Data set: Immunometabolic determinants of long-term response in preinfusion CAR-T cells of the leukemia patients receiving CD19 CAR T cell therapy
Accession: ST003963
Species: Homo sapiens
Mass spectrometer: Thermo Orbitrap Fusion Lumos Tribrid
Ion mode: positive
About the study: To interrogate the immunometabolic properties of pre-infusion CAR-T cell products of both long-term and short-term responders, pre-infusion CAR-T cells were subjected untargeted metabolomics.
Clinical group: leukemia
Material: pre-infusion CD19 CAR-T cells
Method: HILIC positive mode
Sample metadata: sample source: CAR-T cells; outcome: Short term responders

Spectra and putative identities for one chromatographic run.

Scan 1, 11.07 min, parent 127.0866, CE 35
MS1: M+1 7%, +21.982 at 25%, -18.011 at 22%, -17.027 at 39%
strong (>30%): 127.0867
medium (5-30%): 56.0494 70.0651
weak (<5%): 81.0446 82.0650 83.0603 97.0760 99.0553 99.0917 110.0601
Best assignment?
Composition C6H11N2O+; not identified further. May be an in-source fragment. (p = 1.00).
Annotated peaks: 127.0867: C6H11N2O+ (precursor); 110.0601: C6H8NO+; 99.0917: C5H11N2+; 99.0553: C4H7N2O+; 97.0760: C5H9N2+; 83.0603: C4H7N2+; 82.0650: C5H8N+; 81.0446: C4H5N2+; 70.0651: C4H8N+; 56.0494: C3H6N+

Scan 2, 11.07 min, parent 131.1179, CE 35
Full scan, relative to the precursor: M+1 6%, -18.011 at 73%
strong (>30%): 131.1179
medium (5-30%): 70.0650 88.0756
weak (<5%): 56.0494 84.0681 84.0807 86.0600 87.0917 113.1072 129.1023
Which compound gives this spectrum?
C6H14N2O, [M+H]+: 1-Piperazineethanol or an isomer (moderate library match). OCCN1CCNCC1.
Annotated peaks: 131.1179: C6H15N2O+ (precursor); 113.1072: C6H13N2+; 88.0756: C4H10NO+; 84.0807: C5H10N+; 70.0650: C4H8N+; 56.0494: C3H6N+

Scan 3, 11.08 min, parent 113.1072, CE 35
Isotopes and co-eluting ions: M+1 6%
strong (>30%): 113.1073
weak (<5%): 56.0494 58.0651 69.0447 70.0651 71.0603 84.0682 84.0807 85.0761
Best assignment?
[M+H]+, C6H12N2, C1CN2CCN1CC2, 1,4-Diazabicyclo[2.2.2]octane [level 2]. (Organoheterocyclic compounds > Diazinanes).
Annotated peaks: 113.1073: C6H13N2+ (precursor); 84.0807: C5H10N+; 70.0651: C4H8N+; 58.0651: C3H8N+; 56.0494: C3H6N+

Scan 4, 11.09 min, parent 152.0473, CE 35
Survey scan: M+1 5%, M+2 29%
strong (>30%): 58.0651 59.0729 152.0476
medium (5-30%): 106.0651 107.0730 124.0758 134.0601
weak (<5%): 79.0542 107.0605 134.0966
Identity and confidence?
Composition C6H11KNO+; not identified further. This ion alone may not settle the call. (p = 0.97).
Annotated peaks: 152.0476: C6H11KNO+ (precursor); 79.0542: C6H7+; 58.0651: C3H8N+

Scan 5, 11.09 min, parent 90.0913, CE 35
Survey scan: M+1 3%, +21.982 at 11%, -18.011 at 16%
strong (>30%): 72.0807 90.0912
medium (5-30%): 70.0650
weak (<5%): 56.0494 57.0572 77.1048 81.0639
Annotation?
C4H12NO+; most likely C4H11NO as [M+H]+. No structure assigned. (p = 0.82).
Possible structures for C4H11NO [M+H]+ (probability): Dimethylethanolamine, CN(C)CCO: 0.21; 2-(ethylamino)ethanol, CCNCCO: 0.03; something else: 0.76
Annotated peaks: 90.0912: C4H12NO+ (precursor); 72.0807: C4H10N+

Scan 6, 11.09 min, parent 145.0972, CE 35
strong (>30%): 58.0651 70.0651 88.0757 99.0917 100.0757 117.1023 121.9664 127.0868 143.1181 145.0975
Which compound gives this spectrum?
C6H13N2O2+; most likely C6H12N2O2 as [M+H]+. No structure assigned. Likely class: Carboxylic acids and derivatives. (p = 0.97).
Possible structures for C6H12N2O2 [M+H]+ (probability): 1-(2-hydroxyethyl)piperazin-2-one, O=C1CNCCN1CCO: 0.34; 4-(2-hydroxyethyl)piperazin-2-one, O=C1CN(CCO)CCN1: 0.10; something else: 0.56
Annotated peaks: 145.0975: C6H13N2O2+ (precursor); 127.0868: C6H11N2O+; 117.1023: C5H13N2O+; 100.0757: C5H10NO+; 99.0917: C5H11N2+; 88.0757: C4H10NO+; 70.0651: C4H8N+; 58.0651: C3H8N+

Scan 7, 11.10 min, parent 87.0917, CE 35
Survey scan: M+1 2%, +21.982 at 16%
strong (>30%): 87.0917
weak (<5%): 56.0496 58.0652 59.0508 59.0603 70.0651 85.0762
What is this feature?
Composition C4H11N2+; not identified further. (p = 1.00).
Annotated peaks: 87.0917: C4H11N2+ (precursor); 70.0651: C4H8N+; 59.0603: C2H7N2+; 58.0652: C3H8N+; 56.0496: C3H6N+

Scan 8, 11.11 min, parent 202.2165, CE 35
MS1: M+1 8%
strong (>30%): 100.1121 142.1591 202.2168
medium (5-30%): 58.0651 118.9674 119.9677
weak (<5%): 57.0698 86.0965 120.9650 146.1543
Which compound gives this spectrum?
C12H28NO+; most likely C12H27NO as [M+H]+. No structure assigned. Likely class: Organonitrogen compounds. (p = 0.96).
Possible structures for C12H27NO [M+H]+ (probability): 4-(dibutylamino)butan-2-ol, CCCCN(CCCC)CCC(C)O (in silico): 0.15; something else: 0.85
Annotated peaks: 202.2168: C12H28NO+ (precursor); 146.1543: C8H20NO+; 142.1591: C9H20N+; 100.1121: C6H14N+; 86.0965: C5H12N+; 58.0651: C3H8N+
